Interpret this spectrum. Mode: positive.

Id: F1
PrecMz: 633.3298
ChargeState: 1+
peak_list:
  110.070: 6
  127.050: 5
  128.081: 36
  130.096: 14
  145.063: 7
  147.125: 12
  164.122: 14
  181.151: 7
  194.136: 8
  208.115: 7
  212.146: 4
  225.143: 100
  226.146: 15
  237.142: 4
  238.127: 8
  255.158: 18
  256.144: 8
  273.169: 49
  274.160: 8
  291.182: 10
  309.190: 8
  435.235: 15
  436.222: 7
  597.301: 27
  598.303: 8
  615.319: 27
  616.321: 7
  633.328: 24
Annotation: Level 4: C36H43F2N4O4+. RT = 1.3 min.
Annotated peaks: 110.070 = C5H8N3+ | 128.081 = C5H10N3O+ | 130.096 = C5H12N3O+ | 147.125 = C5H15N4O+ | 181.151 = C8H19F2N2+ | 597.301 = C36H39F2N4O2+ loss of 2 H2O | 615.319 = C36H41F2N4O3+ loss of H2O | 633.328 = C36H43F2N4O4+ (precursor)

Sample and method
Organism listed for the study: Colostethus panamansis
Instrument: maXis
Run details: setting: ventral skin; medium: R2A broth; extract: ethyl acetate
Dataset: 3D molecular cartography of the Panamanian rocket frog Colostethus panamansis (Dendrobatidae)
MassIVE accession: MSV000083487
